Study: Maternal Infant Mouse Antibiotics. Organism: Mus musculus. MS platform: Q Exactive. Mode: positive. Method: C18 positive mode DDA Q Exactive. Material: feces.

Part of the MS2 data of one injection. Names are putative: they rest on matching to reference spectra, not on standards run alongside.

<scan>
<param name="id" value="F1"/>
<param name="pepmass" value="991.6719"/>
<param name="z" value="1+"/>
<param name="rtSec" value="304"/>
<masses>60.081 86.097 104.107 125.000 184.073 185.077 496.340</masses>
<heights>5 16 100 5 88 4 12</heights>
<ion>"C3H10N+" "C5H12N+" "C5H14NO+" "C2H6O4P+" "C5H15NO4P+" "" "C24H51NO7P+"</ion>
</scan>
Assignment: The ion is C48H101N2O14P2+. Confidence 0.98.

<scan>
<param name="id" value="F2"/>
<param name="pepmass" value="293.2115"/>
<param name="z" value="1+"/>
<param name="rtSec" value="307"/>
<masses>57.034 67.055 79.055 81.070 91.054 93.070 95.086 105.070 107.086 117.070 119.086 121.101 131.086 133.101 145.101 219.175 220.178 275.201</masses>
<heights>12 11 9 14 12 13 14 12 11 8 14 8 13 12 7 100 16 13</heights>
<ion>"C3H5O+" "C5H7+" "C6H7+" "C6H9+" "C7H7+" "C7H9+" "C7H11+" "C8H9+" "C8H11+" "C9H9+" "C9H11+" "" "C10H11+" "C10H13+" "C11H13+" "C15H23O+ (loss of C3H6O2)" "" "C18H27O2+ (loss of H2O)"</ion>
</scan>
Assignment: The ion is C18H29O3+. Confidence 1.00.

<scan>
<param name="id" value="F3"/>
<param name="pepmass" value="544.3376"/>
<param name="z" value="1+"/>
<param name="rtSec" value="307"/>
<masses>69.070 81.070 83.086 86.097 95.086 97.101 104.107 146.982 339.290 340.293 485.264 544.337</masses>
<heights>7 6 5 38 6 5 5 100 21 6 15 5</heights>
<ion>"C5H9+" "C6H9+" "C6H11+" "C5H12N+" "C7H11+" "C7H13+" "C5H14NO+" "C2H5NaO4P+" "C21H39O3+" "" "C23H43NaO7P+ (loss of C3H9N)" "C26H52NNaO7P+ (precursor)"</ion>
</scan>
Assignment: Lipid LPC 18:1 (C26H52NO7P, [M+Na]+); chains and positions are not fixed. Confidence 0.91.

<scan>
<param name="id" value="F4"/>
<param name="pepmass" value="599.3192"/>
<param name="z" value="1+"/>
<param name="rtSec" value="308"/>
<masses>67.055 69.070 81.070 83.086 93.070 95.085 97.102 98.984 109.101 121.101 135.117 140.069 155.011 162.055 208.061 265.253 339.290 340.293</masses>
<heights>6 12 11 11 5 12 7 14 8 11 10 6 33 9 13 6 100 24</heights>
<ion>"C5H7+" "C5H9+" "C6H9+" "C6H11+" "C7H9+" "C7H11+" "C7H13+" "H4O4P+" "C8H13+" "" "C10H15+" "" "C3H8O5P+" "" "" "C18H33O+" "C21H39O3+" ""</ion>
</scan>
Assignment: Lipid LPI 18:1 (C27H51O12P, [M+H]+); chains and positions are not fixed. Confidence 0.94.

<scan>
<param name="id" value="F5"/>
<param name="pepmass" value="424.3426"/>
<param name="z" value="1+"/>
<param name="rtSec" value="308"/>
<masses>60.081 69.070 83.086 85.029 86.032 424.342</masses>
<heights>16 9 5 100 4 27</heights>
<ion>"C3H10N+" "C5H9+" "C6H11+" "C4H5O2+" "" "C25H46NO4+ (precursor)"</ion>
</scan>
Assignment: The ion is C25H46NO4+. Confidence 1.00.

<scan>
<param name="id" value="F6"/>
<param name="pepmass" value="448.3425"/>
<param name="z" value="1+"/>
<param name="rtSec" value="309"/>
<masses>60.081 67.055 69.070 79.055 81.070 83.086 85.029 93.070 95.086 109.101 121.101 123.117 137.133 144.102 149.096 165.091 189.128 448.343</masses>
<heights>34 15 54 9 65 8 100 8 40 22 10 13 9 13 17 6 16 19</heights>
<ion>"C3H10N+" "C5H7+" "C5H9+" "C6H7+" "C6H9+" "C6H11+" "C4H5O2+" "C7H9+" "C7H11+" "C8H13+" "" "C9H15+" "" "C7H14NO2+" "C10H13O+" "" "" "C27H46NO4+ (precursor)"</ion>
</scan>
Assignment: C27H45NO4, seen as [M+H]+: CAR 20:4.

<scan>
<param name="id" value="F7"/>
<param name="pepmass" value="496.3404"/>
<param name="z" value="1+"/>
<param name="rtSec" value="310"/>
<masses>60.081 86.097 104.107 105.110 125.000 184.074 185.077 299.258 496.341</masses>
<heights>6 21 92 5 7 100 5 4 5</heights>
<ion>"C3H10N+" "C5H12N+" "C5H14NO+" "" "C2H6O4P+" "C5H15NO4P+" "" "C18H35O3+" "C24H51NO7P+ (precursor)"</ion>
</scan>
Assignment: [M+H]+ of LPC 16:0, C24H50NO7P (rule-based lipid annotation).

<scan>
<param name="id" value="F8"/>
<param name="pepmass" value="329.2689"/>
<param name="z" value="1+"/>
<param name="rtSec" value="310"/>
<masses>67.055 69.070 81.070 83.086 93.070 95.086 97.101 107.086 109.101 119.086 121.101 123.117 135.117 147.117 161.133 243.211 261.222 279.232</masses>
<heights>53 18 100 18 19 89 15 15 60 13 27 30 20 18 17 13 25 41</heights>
<ion>"C5H7+" "C5H9+" "C6H9+" "C6H11+" "C7H9+" "C7H11+" "C7H13+" "C8H11+" "C8H13+" "C9H11+" "" "C9H15+" "C10H15+" "C11H15+" "C12H17+" "C18H27+ (loss of CH10O4)" "C18H29O+ (loss of CH8O3)" "C18H31O2+ (loss of CH6O2)"</ion>
</scan>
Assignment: Likely formula C19H36O4 ([M+H]+, ion C19H37O4+). Confidence 0.86.

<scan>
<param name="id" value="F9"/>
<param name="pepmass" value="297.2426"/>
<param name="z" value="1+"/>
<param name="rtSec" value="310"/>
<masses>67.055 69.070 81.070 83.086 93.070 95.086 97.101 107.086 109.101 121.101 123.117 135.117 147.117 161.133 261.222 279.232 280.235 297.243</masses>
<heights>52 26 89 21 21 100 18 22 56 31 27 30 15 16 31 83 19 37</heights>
<ion>"C5H7+" "C5H9+" "C6H9+" "C6H11+" "C7H9+" "C7H11+" "C7H13+" "C8H11+" "C8H13+" "" "C9H15+" "C10H15+" "C11H15+" "C12H17+" "C18H29O+ (loss of 2 H2O)" "C18H31O2+ (loss of H2O)" "" "C18H33O3+ (precursor)"</ion>
</scan>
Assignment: The ion is C18H33O3+. Confidence 1.00.

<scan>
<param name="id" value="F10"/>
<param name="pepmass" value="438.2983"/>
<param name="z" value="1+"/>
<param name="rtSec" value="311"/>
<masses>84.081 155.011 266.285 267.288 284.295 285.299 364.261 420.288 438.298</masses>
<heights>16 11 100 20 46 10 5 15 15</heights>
<ion>"C5H10N+" "C3H8O5P+" "C18H36N+" "" "C18H38NO+" "" "C18H39NO4P+ (loss of C3H6O2)" "C21H43NO5P+ (loss of H2O)" "C21H45NO6P+ (precursor)"</ion>
</scan>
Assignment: LPE O-16:1, C21H44NO6P, [M+H]+ (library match).

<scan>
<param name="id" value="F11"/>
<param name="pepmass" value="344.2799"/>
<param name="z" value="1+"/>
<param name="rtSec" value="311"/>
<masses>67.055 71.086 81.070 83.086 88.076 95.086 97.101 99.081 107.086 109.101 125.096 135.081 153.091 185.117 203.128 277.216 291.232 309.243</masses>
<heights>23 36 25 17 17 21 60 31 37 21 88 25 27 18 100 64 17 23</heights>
<ion>"C5H7+" "C5H11+" "C6H9+" "C6H11+" "" "C7H11+" "C7H13+" "C6H11O+" "C8H11+" "C8H13+" "C8H13O+" "C9H11O+" "C9H13O2+" "C10H17O3+" "C10H19O4+" "C18H29O2+ (loss of CH9NO2)" "C19H31O2+ (loss of 2 H2O + NH3)" "C19H33O3+ (loss of H2O + NH3)"</ion>
</scan>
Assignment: The ion is C19H38NO4+. Likely class: Fatty Acyls. Confidence 0.97.

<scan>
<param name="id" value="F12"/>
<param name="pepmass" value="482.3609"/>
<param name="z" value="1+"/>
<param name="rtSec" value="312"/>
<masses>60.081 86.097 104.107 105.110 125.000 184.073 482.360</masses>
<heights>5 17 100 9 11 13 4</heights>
<ion>"C3H10N+" "C5H12N+" "C5H14NO+" "" "C2H6O4P+" "C5H15NO4P+" "C24H53NO6P+ (precursor)"</ion>
</scan>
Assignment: [M+H]+ of LPC O-16:0, C24H52NO6P; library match, given at the level the spectrum supports. The spectrum gives chain length, not branching or attachment site.

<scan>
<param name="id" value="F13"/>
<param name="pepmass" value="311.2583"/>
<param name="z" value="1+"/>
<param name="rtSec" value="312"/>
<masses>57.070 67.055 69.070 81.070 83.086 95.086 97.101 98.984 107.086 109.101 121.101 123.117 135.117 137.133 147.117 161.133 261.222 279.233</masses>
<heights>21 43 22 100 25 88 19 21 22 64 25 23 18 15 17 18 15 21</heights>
<ion>"C4H9+" "C5H7+" "C5H9+" "C6H9+" "C6H11+" "C7H11+" "C7H13+" "" "C8H11+" "C8H13+" "" "C9H15+" "C10H15+" "C10H17+" "C11H15+" "C12H17+" "C18H29O+ (loss of CH6O2)" "C18H31O2+ (loss of CH4O)"</ion>
</scan>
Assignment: The ion is C19H35O3+. Likely class: Fatty Acyls. Confidence 1.00.

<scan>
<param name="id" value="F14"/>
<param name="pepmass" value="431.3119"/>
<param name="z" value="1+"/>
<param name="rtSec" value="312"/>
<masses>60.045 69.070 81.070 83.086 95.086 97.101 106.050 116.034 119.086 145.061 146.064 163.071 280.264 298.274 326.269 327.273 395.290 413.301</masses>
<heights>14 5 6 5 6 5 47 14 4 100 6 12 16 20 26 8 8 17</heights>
<ion>"C2H6NO+" "C5H9+" "C6H9+" "C6H11+" "C7H11+" "C7H13+" "C3H8NO3+" "C4H6NO3+" "C9H11+" "C5H9N2O3+" "" "C5H11N2O4+" "C18H34NO+" "C18H36NO2+" "C19H36NO3+" "" "" "C22H41N2O5+ (loss of H2O)"</ion>
</scan>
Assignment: Likely formula C22H42N2O6 ([M+H]+, ion C22H43N2O6+). Confidence 0.98.
Ranked candidates for C22H42N2O6 [M+H]+: N-3-hydroxy-13-methyl-hexadecanoyl glycyl-serine, CC(C)CCCCCCCCCCCC(O)CC(=O)NCC(=O)NC(CO)C(=O)O, p=30%; CCCCCCCCCCCCCCC(O)CC(=O)NCC(=O)NC(CO)C(=O)O (in silico), p=3%; CCCC(C)CCCCCCCCCC(O)CC(=O)NCC(=O)NC(CO)C(=O)O, p=3%; something else, p=64%

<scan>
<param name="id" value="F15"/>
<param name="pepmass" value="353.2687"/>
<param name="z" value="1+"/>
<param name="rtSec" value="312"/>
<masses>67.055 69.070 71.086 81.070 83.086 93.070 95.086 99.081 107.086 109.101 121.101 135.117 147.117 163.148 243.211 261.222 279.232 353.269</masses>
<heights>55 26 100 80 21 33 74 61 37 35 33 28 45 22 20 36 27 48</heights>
<ion>"C5H7+" "C5H9+" "C5H11+" "C6H9+" "C6H11+" "C7H9+" "C7H11+" "C6H11O+" "C8H11+" "C8H13+" "" "C10H15+" "C11H15+" "C12H19+" "C18H27+" "C18H29O+ (loss of C3H8O3)" "C18H31O2+ (loss of C3H6O2)" "C21H37O4+ (precursor)"</ion>
</scan>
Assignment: The ion is C21H37O4+. Confidence 1.00.

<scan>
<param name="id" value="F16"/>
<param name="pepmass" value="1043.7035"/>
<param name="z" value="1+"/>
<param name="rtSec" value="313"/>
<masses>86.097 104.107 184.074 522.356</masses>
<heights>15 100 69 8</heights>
<ion>"C5H12N+" "C5H14NO+" "C5H15NO4P+" ""</ion>
</scan>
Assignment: The ion is C52H105N2O14P2+. Confidence 0.99.

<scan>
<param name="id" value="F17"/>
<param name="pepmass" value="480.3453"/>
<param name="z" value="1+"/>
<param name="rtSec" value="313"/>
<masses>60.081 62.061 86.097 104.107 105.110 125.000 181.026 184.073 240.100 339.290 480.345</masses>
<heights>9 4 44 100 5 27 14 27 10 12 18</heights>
<ion>"C3H10N+" "C2H8NO+" "C5H12N+" "C5H14NO+" "" "C2H6O4P+" "C5H10O5P+" "C5H15NO4P+" "C8H19NO5P+" "C21H39O3+" "C24H51NO6P+ (precursor)"</ion>
</scan>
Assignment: The ion is C24H51NO6P+. Confidence 1.00.

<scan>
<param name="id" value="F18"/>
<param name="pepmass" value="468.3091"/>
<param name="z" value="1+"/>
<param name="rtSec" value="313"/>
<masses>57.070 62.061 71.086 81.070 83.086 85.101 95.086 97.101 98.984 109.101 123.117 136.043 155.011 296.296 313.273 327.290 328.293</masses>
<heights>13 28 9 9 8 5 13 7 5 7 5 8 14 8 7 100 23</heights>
<ion>"C4H9+" "C2H8NO+" "C5H11+" "C6H9+" "C6H11+" "C6H13+" "C7H11+" "C7H13+" "H4O4P+" "C8H13+" "C9H15+" "" "C3H8O5P+" "C19H38NO+" "C19H37O3+" "C20H39O3+" ""</ion>
</scan>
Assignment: Lipid: LPE 17:0 (C22H46NO7P, [M+H]+).

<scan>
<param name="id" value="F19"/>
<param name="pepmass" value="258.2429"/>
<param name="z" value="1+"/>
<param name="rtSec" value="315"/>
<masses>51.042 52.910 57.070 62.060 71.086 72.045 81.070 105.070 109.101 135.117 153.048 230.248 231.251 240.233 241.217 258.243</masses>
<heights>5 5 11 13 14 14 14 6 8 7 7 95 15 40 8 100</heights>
<ion>"" "" "C4H9+" "C2H8NO+" "C5H11+" "C3H6NO+" "C6H9+" "C8H9+" "C8H13+" "C10H15+" "" "C14H32NO+ (loss of CO)" "" "C15H30NO+ (loss of H2O)" "C15H29O2+ (loss of NH3)" "C15H32NO2+ (precursor)"</ion>
</scan>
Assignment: Likely formula C15H31NO2 ([M+H]+, ion C15H32NO2+). Confidence 0.89.
Ranked candidates for C15H31NO2 [M+H]+: CCCCCCCCCCCCN(C=O)CCO (in silico), p=20%; something else, p=80%

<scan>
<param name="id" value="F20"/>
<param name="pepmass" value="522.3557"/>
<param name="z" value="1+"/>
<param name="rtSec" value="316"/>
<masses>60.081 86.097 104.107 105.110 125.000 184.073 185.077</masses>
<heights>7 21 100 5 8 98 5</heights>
<ion>"C3H10N+" "C5H12N+" "C5H14NO+" "" "C2H6O4P+" "C5H15NO4P+" ""</ion>
</scan>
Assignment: Fragments are those of a lysophosphatidylcholine. Mass fits LPC 18:1, C26H52NO7P, as [M+H]+.

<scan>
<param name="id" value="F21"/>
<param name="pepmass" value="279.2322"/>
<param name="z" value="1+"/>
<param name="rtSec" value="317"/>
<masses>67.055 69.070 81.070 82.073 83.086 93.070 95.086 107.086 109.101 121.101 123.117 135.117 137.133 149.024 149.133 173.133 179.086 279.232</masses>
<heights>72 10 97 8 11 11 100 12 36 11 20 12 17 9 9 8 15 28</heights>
<ion>"C5H7+" "C5H9+" "C6H9+" "" "C6H11+" "C7H9+" "C7H11+" "C8H11+" "C8H13+" "" "C9H15+" "C10H15+" "C10H17+" "" "C11H17+" "" "" "C18H31O2+ (precursor)"</ion>
</scan>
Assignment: The ion is C18H31O2+. Likely class: Fatty Acyls. Confidence 1.00.

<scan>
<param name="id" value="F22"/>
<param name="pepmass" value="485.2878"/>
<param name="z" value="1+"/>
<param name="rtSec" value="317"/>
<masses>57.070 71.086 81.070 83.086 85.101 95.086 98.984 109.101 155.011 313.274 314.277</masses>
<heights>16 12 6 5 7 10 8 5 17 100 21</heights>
<ion>"" "" "" "" "" "" "" "C8H13+" "C3H8O5P+" "C19H37O3+" ""</ion>
</scan>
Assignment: C22H45O9P, [M+H]+: LPG 16:0 or an isomer (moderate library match).

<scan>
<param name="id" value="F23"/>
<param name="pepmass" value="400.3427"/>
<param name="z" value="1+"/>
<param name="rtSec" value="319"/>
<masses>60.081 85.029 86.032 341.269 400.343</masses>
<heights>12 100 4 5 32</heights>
<ion>"C3H10N+" "C4H5O2+" "" "C20H37O4+ (loss of C3H9N)" "C23H46NO4+ (precursor)"</ion>
</scan>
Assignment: The ion is C23H46NO4+. Confidence 1.00.

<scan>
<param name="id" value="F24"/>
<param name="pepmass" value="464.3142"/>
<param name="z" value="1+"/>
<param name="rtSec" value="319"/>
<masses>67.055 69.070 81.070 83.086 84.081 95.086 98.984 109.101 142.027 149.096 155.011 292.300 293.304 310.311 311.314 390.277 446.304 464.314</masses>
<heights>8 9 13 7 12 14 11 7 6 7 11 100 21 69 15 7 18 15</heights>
<ion>"C5H7+" "C5H9+" "C6H9+" "C6H11+" "C5H10N+" "C7H11+" "H4O4P+" "C8H13+" "C2H9NO4P+" "C10H13O+" "C3H8O5P+" "C20H38N+" "" "C20H40NO+" "" "C20H41NO4P+ (loss of C3H6O2)" "C23H45NO5P+ (loss of H2O)" "C23H47NO6P+ (precursor)"</ion>
</scan>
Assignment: Likely formula C23H46NO6P ([M+H]+, ion C23H47NO6P+). Likely class: Glycerophospholipids. Confidence 0.97.
Ranked candidates for C23H46NO6P [M+H]+: CCCCCC=CCC=CCCCCCCCCNCCOP(=O)(O)OCC(O)CO (in silico), p=13%; something else, p=87%

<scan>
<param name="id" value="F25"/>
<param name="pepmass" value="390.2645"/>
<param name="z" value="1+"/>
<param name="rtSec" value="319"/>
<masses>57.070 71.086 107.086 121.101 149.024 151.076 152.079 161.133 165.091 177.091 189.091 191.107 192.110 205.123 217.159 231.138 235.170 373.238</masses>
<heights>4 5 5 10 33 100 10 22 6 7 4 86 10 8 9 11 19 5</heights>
<ion>"C4H9+" "C5H11+" "C8H11+" "" "C8H5O3+" "C9H11O2+" "" "C12H17+" "C10H13O2+" "C11H13O2+" "C12H13O2+" "C12H15O2+" "" "C13H17O2+" "C15H21O+" "C15H19O2+" "C15H23O2+" "C23H33O4+ (loss of NH3)"</ion>
</scan>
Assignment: The ion is C23H36NO4+. Confidence 1.00.

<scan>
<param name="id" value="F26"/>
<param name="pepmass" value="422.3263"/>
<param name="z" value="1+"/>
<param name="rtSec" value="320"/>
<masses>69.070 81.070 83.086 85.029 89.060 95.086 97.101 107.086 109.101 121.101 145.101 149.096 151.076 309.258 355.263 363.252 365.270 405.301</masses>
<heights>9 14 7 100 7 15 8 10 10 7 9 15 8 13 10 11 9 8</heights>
<ion>"C5H9+" "C6H9+" "C6H11+" "C4H5O2+" "" "C7H11+" "C7H13+" "C8H11+" "C8H13+" "" "C11H13+" "C10H13O+" "C9H11O2+" "C23H33+" "C24H35O2+ (loss of CH9NO2)" "" "C22H37O4+ (loss of C3H7N)" "C25H41O4+ (loss of NH3)"</ion>
</scan>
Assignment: [M+H]+ of CAR 18:3, C25H43NO4 (rule-based lipid annotation).

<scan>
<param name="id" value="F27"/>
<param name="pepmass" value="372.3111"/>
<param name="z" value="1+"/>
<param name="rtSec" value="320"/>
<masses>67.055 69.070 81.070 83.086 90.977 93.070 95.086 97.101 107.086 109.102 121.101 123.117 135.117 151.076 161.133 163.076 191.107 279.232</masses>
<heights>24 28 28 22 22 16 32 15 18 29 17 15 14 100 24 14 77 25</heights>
<ion>"C5H7+" "C5H9+" "C6H9+" "C6H11+" "" "C7H9+" "C7H11+" "C7H13+" "C8H11+" "C8H13+" "" "C9H15+" "C10H15+" "C9H11O2+" "C12H17+" "C10H11O2+" "C12H15O2+" "C18H31O2+ (loss of C3H11NO2)"</ion>
</scan>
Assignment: Tentative composition C21H42NO4+. Confidence 0.89.

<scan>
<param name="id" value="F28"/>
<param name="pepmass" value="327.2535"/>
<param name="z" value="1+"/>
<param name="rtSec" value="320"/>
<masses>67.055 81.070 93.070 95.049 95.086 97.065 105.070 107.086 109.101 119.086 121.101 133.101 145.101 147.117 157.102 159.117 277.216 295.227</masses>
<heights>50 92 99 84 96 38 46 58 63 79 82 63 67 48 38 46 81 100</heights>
<ion>"C5H7+" "C6H9+" "C7H9+" "C6H7O+" "C7H11+" "C6H9O+" "C8H9+" "C8H11+" "C8H13+" "C9H11+" "" "C10H13+" "C11H13+" "C11H15+" "C12H13+" "C12H15+" "C18H29O2+ (loss of CH6O2)" "C18H31O3+ (loss of CH4O)"</ion>
</scan>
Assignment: The ion is C19H35O4+. Confidence 0.99.

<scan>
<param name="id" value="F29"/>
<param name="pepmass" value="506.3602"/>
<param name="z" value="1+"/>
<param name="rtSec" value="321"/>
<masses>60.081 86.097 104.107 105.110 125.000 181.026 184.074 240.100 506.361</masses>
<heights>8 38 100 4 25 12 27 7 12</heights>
<ion>"C3H10N+" "C5H12N+" "C5H14NO+" "" "C2H6O4P+" "C5H10O5P+" "C5H15NO4P+" "C8H19NO5P+" "C26H53NO6P+ (precursor)"</ion>
</scan>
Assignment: Likely formula C26H52NO6P ([M+H]+, ion C26H53NO6P+). Confidence 0.94.
